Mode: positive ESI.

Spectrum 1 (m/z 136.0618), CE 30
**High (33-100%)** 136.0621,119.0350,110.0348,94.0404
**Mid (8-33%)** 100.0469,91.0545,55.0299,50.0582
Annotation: Composition C5H6N5+; not identified further. tR 2.8 min.
Assigned peaks: 136.0621 C5H6N5+ (precursor) | 119.0350 C5H3N4+ (loss of NH3) | 94.0404 C4H4N3+ (loss of CH2N2) | 55.0299 C2H3N2+ (loss of C3H3N3)

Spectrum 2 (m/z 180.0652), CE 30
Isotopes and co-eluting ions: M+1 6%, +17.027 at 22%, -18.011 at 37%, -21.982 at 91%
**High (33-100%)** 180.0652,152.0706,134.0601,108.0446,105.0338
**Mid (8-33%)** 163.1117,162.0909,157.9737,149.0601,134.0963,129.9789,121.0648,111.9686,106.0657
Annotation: Likely formula C9H9NO3 ([M+H]+, ion C9H10NO3+). tR 2.3 min.
Ranked candidates for C9H9NO3 [M+H]+: Hippuric acid, O=C(O)CNC(=O)c1ccccc1, p=0.10 | CC1C(=O)OCc2ccc(C=O)n21, p=0.10 | N-(3,4-dihydroxyphenyl)prop-2-enamide, C=CC(=O)Nc1ccc(O)c(O)c1, p=0.04 | not listed, p=0.76
Assigned peaks: 180.0652 C9H10NO3+ (precursor) | 152.0706 C8H10NO2+ (loss of CO) | 134.0601 C8H8NO+ (loss of CH2O2) | 121.0648 C8H9O+ (loss of CHNO2) | 108.0446 C6H6NO+ (loss of C3H4O2) | 106.0657 C7H8N+ (loss of C2H2O3) | 105.0338 C7H5O+ (loss of C2H5NO2)

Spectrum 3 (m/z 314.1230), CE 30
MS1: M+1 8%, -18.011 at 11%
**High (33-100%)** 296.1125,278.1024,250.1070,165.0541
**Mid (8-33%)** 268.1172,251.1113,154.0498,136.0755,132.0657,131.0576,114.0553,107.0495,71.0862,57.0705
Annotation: Likely formula C14H19NO7 ([M+H]+, ion C14H20NO7+). Class: Carboxylic acids and derivatives. tR 2.6 min.
Ranked candidates for C14H19NO7 [M+H]+: O=C(O)C(Cc1ccc(O)cc1)NCC1(O)OCC(O)C1O (in silico), p=0.08 | O=C(O)C(Cc1ccc(O)cc1)NCC(=O)C(O)C(O)CO (in silico), p=0.04 | not listed, p=0.88
Assigned peaks: 296.1125 C14H18NO6+ (loss of H2O) | 278.1024 C14H16NO5+ (loss of 2 H2O) | 250.1070 C13H16NO4+ (loss of CH2O2 + H2O) | 165.0541 C9H9O3+ | 154.0498 C7H8NO3+ | 136.0755 C8H10NO+ | 132.0657 C5H10NO3+ | 114.0553 C5H8NO2+ | 107.0495 C7H7O+ | 71.0862 C5H11+ | 57.0705 C4H9+

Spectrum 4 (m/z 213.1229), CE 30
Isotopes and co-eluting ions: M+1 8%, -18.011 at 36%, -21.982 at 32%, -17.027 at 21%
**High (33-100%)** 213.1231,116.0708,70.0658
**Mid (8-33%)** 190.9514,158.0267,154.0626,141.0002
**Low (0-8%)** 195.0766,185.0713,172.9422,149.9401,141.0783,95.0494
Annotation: Likely formula C10H16N2O3 ([M+H]+, ion C10H17N2O3+). Class: Carboxylic acids and derivatives. tR 2.3 min.
Ranked candidates for C10H16N2O3 [M+H]+: Pro-Pro, O=C(O)C1CCCN1C(=O)C1CCCN1, p=0.24 | 1-(2-aminopent-4-enoyl)pyrrolidine-2-carboxylic acid, C=CCC(N)C(=O)N1CCCC1C(=O)O, p=0.06 | not listed, p=0.70
Assigned peaks: 213.1231 C10H17N2O3+ (precursor) | 154.0626 C8H10O3+• | 116.0708 C5H10NO2+ (loss of C5H7NO) | 95.0494 C6H7O+ | 70.0658 C4H8N+

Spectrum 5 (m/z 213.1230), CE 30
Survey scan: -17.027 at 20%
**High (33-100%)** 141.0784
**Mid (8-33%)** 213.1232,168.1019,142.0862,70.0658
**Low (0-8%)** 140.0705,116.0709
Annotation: Likely formula C10H16N2O3 ([M+H]+, ion C10H17N2O3+). Class: Carboxylic acids and derivatives. tR 2.7 min.
Ranked candidates for C10H16N2O3 [M+H]+: Pro-Pro, O=C(O)C1CCCN1C(=O)C1CCCN1, p=0.40 | not listed, p=0.60
Assigned peaks: 213.1232 C10H17N2O3+ (precursor) | 168.1019 C9H14NO2+ (loss of CH3NO) | 142.0862 C7H12NO2+ (loss of C3H5NO) | 140.0705 C7H10NO2+ (loss of C3H7NO) | 116.0709 C5H10NO2+ (loss of C5H7NO) | 70.0658 C4H8N+

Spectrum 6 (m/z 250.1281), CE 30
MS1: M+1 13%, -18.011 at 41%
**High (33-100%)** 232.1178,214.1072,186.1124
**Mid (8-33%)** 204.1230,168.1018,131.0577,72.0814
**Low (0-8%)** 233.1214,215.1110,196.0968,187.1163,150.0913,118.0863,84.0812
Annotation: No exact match. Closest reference: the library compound, CC(C)CC(NC(C=O)C(O)C(O)C(O)CO)C(=O)O ([M+H]+ 294.1547), shifted by -44.0262 (-C2H4O). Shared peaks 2, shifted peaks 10. That gives C10H19NO6 ([M+H]+). Treat the relationship as a lead only. tR 2.1 min.
Assigned peaks: 232.1178 C10H18NO5+ (loss of H2O) | 214.1072 C10H16NO4+ (loss of 2 H2O) | 204.1230 C9H18NO4+ (loss of CH2O2) | 196.0968 C10H14NO3+ (loss of 3 H2O) | 186.1124 C9H16NO3+ (loss of CH2O2 + H2O) | 168.1018 C9H14NO2+ (loss of CH6O4) | 150.0913 C9H12NO+ | 84.0812 C5H10N+

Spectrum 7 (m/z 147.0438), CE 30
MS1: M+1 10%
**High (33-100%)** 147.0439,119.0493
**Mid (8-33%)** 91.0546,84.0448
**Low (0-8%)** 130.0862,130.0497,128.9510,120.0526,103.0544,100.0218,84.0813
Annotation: Composition C9H7O2+; not identified further. tR 2.1 min.
Assigned peaks: 147.0439 C9H7O2+ (precursor) | 119.0493 C8H7O+ (loss of CO) | 103.0544 C8H7+ (loss of CO2) | 91.0546 C7H7+ (loss of C2O2)

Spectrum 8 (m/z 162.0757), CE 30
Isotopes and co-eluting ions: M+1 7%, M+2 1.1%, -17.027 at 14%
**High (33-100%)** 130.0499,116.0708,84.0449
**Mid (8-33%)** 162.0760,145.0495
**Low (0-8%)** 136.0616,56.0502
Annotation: C6H11NO4, seen as [M+H]+. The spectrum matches Glutamic acid gamma methyl ester, COC(=O)CCC(N)C(=O)O (MSI level 2). Regioisomers cannot be ruled out by MS2. tR 2.0 min.
Assigned peaks: 162.0760 C6H12NO4+ (precursor) | 145.0495 C6H9O4+ (loss of NH3) | 130.0499 C5H8NO3+ (loss of CH4O) | 116.0708 C5H10NO2+ (loss of CH2O2) | 84.0449 C4H6NO+ (loss of C2H6O3) | 56.0502 C3H6N+

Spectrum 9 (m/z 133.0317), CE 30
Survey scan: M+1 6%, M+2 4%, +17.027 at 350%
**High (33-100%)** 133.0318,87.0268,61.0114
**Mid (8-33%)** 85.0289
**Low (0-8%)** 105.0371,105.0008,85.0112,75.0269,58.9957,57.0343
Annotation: Likely formula C5H8O2S ([M+H]+, ion C5H9O2S+). Class: Lactones. tR 2.1 min.
Ranked candidates for C5H8O2S [M+H]+: 3-methylsulfanyloxolan-2-one, CSC1CCOC1=O, p=0.42 | not listed, p=0.58
Assigned peaks: 133.0318 C5H9O2S+ (precursor) | 105.0371 C4H9OS+ (loss of CO) | 105.0008 C3H5O2S+ (loss of C2H4) | 87.0268 C4H7S+ (loss of CH2O2) | 85.0289 C4H5O2+ (loss of CH4S) | 85.0112 C4H5S+ (loss of CH4O2) | 75.0269 C3H7S+ (loss of C2H2O2) | 61.0114 C2H5S+ (loss of C3H4O2) | 58.9957 C2H3S+ (loss of C3H6O2) | 57.0343 C3H5O+ (loss of C2H4OS)

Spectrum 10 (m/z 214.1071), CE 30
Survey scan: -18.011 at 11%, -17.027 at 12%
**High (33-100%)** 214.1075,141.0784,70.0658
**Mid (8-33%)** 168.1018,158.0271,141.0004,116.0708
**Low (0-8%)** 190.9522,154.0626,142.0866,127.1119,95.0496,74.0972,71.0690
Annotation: Likely formula C10H15NO4 ([M+H]+, ion C10H16NO4+). Class: Carboxylic acids and derivatives. tR 2.5 min.
Assigned peaks: 214.1075 C10H16NO4+ (precursor) | 168.1018 C9H14NO2+ (loss of CH2O2) | 142.0866 C7H12NO2+ (loss of C3H4O2) | 127.1119 C8H15O+ (loss of C2HNO3) | 116.0708 C5H10NO2+ (loss of C5H6O2) | 95.0496 C6H7O+ | 74.0972 C4H12N+ | 70.0658 C4H8N+

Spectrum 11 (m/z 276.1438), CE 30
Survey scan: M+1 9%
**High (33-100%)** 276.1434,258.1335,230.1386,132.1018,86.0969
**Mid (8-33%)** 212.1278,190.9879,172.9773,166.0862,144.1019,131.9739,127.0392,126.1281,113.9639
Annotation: Composition C12H22NO6+; not identified further. Class: Carboxylic acids and derivatives. tR 2.4 min.
Assigned peaks: 276.1434 C12H22NO6+ (precursor) | 258.1335 C12H20NO5+ (loss of H2O) | 230.1386 C11H20NO4+ (loss of CH2O2) | 212.1278 C11H18NO3+ (loss of CH2O2 + H2O) | 166.0862 C9H12NO2+ | 144.1019 C7H14NO2+ | 132.1018 C6H14NO2+ | 127.0392 C6H7O3+ | 126.1281 C8H16N+ | 86.0969 C5H12N+

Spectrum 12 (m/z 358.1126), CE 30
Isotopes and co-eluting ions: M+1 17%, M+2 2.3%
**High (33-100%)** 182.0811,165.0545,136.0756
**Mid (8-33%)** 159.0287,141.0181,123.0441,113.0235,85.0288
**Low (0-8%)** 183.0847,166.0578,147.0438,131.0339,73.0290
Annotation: Likely formula C15H19NO9 ([M+H]+, ion C15H20NO9+). Class: Carboxylic acids and derivatives. tR 2.0 min.
Ranked candidates for C15H19NO9 [M+H]+: NC(Cc1ccc(OC2OC(C(=O)O)C(O)C(O)C2O)cc1)C(=O)O (in silico), p=0.07 | O=C(O)C(Cc1ccc(O)cc1)NC1OC(C(=O)O)C(O)C(O)C1O (in silico), p=0.06 | not listed, p=0.87
Assigned peaks: 182.0811 C9H12NO3+ | 165.0545 C9H9O3+ | 159.0287 C6H7O5+ | 147.0438 C9H7O2+ | 141.0181 C6H5O4+ | 136.0756 C8H10NO+ | 131.0339 C5H7O4+ | 123.0441 C7H7O2+ | 113.0235 C5H5O3+ | 85.0288 C4H5O2+ | 73.0290 C3H5O2+

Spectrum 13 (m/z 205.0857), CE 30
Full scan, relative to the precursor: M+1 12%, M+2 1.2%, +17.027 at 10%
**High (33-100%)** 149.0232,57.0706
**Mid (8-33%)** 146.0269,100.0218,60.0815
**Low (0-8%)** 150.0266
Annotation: Composition C12H13O3+; not identified further. tR 2.3 min.
Ranked candidates for C12H14O4 [M+H-H2O]+: Monobutyl phthalate, CCCCOC(=O)c1ccccc1C(=O)O, p=0.17 | not listed, p=0.83
Assigned peaks: 149.0232 C8H5O3+ (loss of C4H8) | 57.0706 C4H9+

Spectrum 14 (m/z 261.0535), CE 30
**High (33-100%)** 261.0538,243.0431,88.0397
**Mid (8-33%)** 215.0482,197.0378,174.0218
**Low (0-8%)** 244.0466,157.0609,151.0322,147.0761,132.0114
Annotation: Composition C9H13N2O5S+; not identified further. Class: Carboxylic acids and derivatives. tR 2.2 min.
Assigned peaks: 261.0538 C9H13N2O5S+ (precursor) | 243.0431 C9H11N2O4S+ (loss of H2O) | 215.0482 C8H11N2O3S+ (loss of CH2O2) | 197.0378 C8H9N2O2S+ (loss of CH2O2 + H2O) | 174.0218 C6H8NO3S+ (loss of C3H5NO2) | 157.0609 C6H9N2O3+ | 151.0322 C7H7N2S+ | 147.0761 C5H11N2O3+ | 132.0114 C4H6NO2S+ | 88.0397 C3H6NO2+

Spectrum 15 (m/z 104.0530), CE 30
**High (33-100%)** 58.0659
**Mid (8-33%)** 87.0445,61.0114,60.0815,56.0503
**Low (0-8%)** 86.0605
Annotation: Composition C4H10NS+; not identified further. May be an in-source fragment. tR 2.4 min.
Assigned peaks: 61.0114 C2H5S+ (loss of C2H5N) | 60.0815 C3H10N+ (loss of CS) | 58.0659 C3H8N+ (loss of CH2S) | 56.0503 C3H6N+ (loss of CH4S)

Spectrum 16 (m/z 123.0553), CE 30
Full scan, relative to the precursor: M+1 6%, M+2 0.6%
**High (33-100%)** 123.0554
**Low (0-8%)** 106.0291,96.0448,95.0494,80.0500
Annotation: Best structure, with high confidence: Nicotinamide, NC(=O)c1cccnc1 (C6H6N2O, [M+H]+). Class: Pyridines and derivatives. tR 2.4 min.
Ranked candidates for C6H6N2O [M+H]+: Nicotinamide, NC(=O)c1cccnc1, p=0.91 | not listed, p=0.09
Assigned peaks: 123.0554 C6H7N2O+ (precursor) | 106.0291 C6H4NO+ (loss of NH3) | 96.0448 C5H6NO+ (loss of HCN) | 80.0500 C5H6N+ (loss of HNCO)

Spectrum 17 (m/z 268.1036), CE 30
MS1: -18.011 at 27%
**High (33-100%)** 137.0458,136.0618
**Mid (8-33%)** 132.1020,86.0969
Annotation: Likely formula C10H13N5O4 ([M+H]+, ion C10H14N5O4+). Class: Purine nucleosides. tR 2.5 min.
Ranked candidates for C10H13N5O4 [M+H]+: Adenosine, Nc1ncnc2c1ncn2C1OC(CO)C(O)C1O, p=0.30 | not listed, p=0.70
Assigned peaks: 137.0458 C5H5N4O+ | 136.0618 C5H6N5+

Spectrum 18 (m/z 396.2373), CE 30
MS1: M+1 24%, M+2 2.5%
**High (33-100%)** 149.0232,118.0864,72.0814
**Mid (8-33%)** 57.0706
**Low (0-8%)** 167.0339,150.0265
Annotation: Precursor ion composition C21H34NO6+; no structure assigned. tR 2.0 min.
Assigned peaks: 167.0339 C8H7O4+ | 149.0232 C8H5O3+ | 118.0864 C5H12NO2+ | 72.0814 C4H10N+ | 57.0706 C4H9+

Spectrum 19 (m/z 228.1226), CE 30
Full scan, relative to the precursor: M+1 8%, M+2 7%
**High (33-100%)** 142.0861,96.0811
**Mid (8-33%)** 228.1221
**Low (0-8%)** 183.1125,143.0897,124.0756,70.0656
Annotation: Best ion formula, uncertain: C11H18NO4+. tR 2.1 min.
Assigned peaks: 228.1221 C11H18NO4+ (precursor) | 142.0861 C7H12NO2+ (loss of C4H6O2) | 124.0756 C7H10NO+ | 96.0811 C6H10N+ | 70.0656 C4H8N+

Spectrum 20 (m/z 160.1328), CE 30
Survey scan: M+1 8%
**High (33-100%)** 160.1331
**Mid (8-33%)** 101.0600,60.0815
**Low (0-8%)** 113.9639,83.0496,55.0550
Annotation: Composition C8H18NO2+; not identified further. tR 2.0 min.
Assigned peaks: 160.1331 C8H18NO2+ (precursor) | 101.0600 C5H9O2+ (loss of C3H9N) | 83.0496 C5H7O+ (loss of C3H11NO) | 60.0815 C3H10N+ | 55.0550 C4H7+

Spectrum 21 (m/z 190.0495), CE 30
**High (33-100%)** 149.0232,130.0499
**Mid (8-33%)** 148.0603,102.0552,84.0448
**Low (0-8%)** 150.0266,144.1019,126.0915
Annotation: Composition C10H8NO3+; not identified further. This ion alone may not settle the call. tR 2.2 min.
Assigned peaks: 149.0232 C8H5O3+ (loss of C2H3N)

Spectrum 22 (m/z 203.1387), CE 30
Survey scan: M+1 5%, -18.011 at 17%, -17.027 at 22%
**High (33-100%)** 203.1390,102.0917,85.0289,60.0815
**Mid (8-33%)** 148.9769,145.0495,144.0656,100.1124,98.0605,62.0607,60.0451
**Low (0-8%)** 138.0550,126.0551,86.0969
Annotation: Composition C9H19N2O3+; not identified further. tR 2.2 min.
Assigned peaks: 203.1390 C9H19N2O3+ (precursor) | 144.0656 C6H10NO3+ (loss of C3H9N) | 126.0551 C6H8NO2+ (loss of C3H11NO) | 102.0917 C5H12NO+ | 100.1124 C6H14N+ | 98.0605 C5H8NO+ | 86.0969 C5H12N+ | 85.0289 C4H5O2+ | 62.0607 C2H8NO+ | 60.0815 C3H10N+ | 60.0451 C2H6NO+

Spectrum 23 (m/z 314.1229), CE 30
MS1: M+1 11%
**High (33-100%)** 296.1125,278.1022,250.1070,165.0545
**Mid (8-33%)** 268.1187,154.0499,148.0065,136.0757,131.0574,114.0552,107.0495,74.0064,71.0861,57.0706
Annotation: Likely formula C14H19NO7 ([M+H]+, ion C14H20NO7+). Class: Carboxylic acids and derivatives. tR 2.2 min.
Ranked candidates for C14H19NO7 [M+H]+: O=C(O)C(Cc1ccc(O)cc1)NCC1(O)OCC(O)C1O (in silico), p=0.08 | O=C(O)C(Cc1ccc(O)cc1)NCC(=O)C(O)C(O)CO (in silico), p=0.04 | not listed, p=0.88
Assigned peaks: 296.1125 C14H18NO6+ (loss of H2O) | 278.1022 C14H16NO5+ (loss of 2 H2O) | 268.1187 C13H18NO5+ (loss of CH2O2) | 250.1070 C13H16NO4+ (loss of CH2O2 + H2O) | 165.0545 C9H9O3+ | 154.0499 C7H8NO3+ | 136.0757 C8H10NO+ | 114.0552 C5H8NO2+ | 107.0495 C7H7O+ | 71.0861 C5H11+ | 57.0706 C4H9+

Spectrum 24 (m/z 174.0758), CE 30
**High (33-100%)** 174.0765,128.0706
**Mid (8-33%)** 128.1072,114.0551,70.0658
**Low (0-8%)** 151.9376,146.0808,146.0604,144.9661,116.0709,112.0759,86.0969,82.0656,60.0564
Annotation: Likely formula C7H11NO4 ([M+H]+, ion C7H12NO4+). Class: Carboxylic acids and derivatives. tR 2.0 min.
Ranked candidates for C7H11NO4 [M+H]+: 2,6-Piperidinedicarboxylic acid, O=C(O)C1CCCC(C(=O)O)N1, p=0.13 | not listed, p=0.87
Assigned peaks: 174.0765 C7H12NO4+ (precursor) | 146.0808 C6H12NO3+ (loss of CO) | 128.0706 C6H10NO2+ (loss of CH2O2) | 116.0709 C5H10NO2+ (loss of C2H2O2) | 114.0551 C5H8NO2+ (loss of C2H4O2) | 112.0759 C6H10NO+ (loss of CH2O3) | 86.0969 C5H12N+ (loss of C2O4) | 82.0656 C5H8N+ (loss of C2H4O4) | 70.0658 C4H8N+

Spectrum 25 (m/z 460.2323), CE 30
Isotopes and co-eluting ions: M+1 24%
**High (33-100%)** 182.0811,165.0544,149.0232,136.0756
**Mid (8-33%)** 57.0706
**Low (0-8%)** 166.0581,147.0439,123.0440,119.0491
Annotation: Level 4: C25H34NO7+. tR 2.1 min.
Assigned peaks: 182.0811 C9H12NO3+ | 165.0544 C9H9O3+ | 149.0232 C8H5O3+ | 147.0439 C9H7O2+ | 136.0756 C8H10NO+ | 123.0440 C7H7O2+ | 119.0491 C8H7O+ | 57.0706 C4H9+

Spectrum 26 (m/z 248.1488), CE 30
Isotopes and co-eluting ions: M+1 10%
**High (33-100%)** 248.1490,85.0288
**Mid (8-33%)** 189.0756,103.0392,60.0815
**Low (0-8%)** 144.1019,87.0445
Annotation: [M+H]+ of CAR 4:0;O, C11H21NO5; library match, given at the level the spectrum supports. (acylcarnitine). tR 2.1 min.
Assigned peaks: 248.1490 C11H22NO5+ (precursor) | 189.0756 C8H13O5+ (loss of C3H9N) | 144.1019 C7H14NO2+ | 103.0392 C4H7O3+ | 85.0288 C4H5O2+ | 60.0815 C3H10N+

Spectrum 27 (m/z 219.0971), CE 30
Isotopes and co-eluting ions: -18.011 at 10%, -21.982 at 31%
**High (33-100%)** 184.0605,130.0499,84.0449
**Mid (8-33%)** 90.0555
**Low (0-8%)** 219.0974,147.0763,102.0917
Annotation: Likely formula C8H14N2O5 ([M+H]+, ion C8H15N2O5+). Class: Carboxylic acids and derivatives. tR 2.6 min.
Ranked candidates for C8H14N2O5 [M+H]+: N-lactoylglutamine, CC(O)C(=O)NC(CCC(N)=O)C(=O)O, p=0.49 | not listed, p=0.51
Assigned peaks: 219.0974 C8H15N2O5+ (precursor) | 184.0605 C8H10NO4+ (loss of H2O + NH3) | 147.0763 C5H11N2O3+ (loss of C3H4O2) | 130.0499 C5H8NO3+ (loss of C3H7NO2) | 102.0917 C5H12NO+ | 90.0555 C3H8NO2+ | 84.0449 C4H6NO+

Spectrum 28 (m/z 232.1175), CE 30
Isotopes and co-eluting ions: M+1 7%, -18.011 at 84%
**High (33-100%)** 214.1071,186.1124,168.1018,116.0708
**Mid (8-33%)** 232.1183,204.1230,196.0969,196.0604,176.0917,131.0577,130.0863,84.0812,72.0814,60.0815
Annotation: Composition C10H18NO5+; not identified further. Class: Carboxylic acids and derivatives. tR 2.1 min.
Assigned peaks: 232.1183 C10H18NO5+ (precursor) | 214.1071 C10H16NO4+ (loss of H2O) | 204.1230 C9H18NO4+ (loss of CO) | 196.0969 C10H14NO3+ (loss of 2 H2O) | 186.1124 C9H16NO3+ (loss of CH2O2) | 176.0917 C7H14NO4+ (loss of C3H4O) | 168.1018 C9H14NO2+ (loss of CH2O2 + H2O) | 130.0863 C6H12NO2+ | 116.0708 C5H10NO2+ | 84.0812 C5H10N+ | 72.0814 C4H10N+ | 60.0815 C3H10N+

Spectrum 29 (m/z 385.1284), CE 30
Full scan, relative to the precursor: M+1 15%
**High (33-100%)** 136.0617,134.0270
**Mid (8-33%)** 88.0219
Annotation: [M+H]+, C14H20N6O5S, Nc1ncnc2c1ncn2C1OC(CSCCC(N)C(=O)O)C(O)C1O, S-adenosylhomocysteine [level 2] Regioisomers cannot be ruled out by MS2. Compound class: Nucleosides, nucleotides, and analogues > 5-deoxyribonucleosides. tR 2.1 min.
Assigned peaks: 134.0270 C4H8NO2S+ (piece *SCCC(N)C(=O)O) | 88.0219 C3H6NS+

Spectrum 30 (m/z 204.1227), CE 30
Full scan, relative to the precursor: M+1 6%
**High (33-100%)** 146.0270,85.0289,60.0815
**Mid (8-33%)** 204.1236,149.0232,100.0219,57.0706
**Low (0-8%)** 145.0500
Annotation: Composition C9H18NO4+; not identified further. tR 2.1 min.
Assigned peaks: 204.1236 C9H18NO4+ (precursor) | 145.0500 C6H9O4+ (loss of C3H9N) | 85.0289 C4H5O2+ | 60.0815 C3H10N+ | 57.0706 C4H9+

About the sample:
Organism or sample type: Mus musculus
Instrument: Thermo Q Exactive Orbitrap
Time: day 21 after surgery
Method: positive mode
Strain: C57BL/6
Treatment: sham surgery
Material: kidney
Sample: chromatography: Reversed phase; ACQUITY UPLC® HSS T3 column
Title: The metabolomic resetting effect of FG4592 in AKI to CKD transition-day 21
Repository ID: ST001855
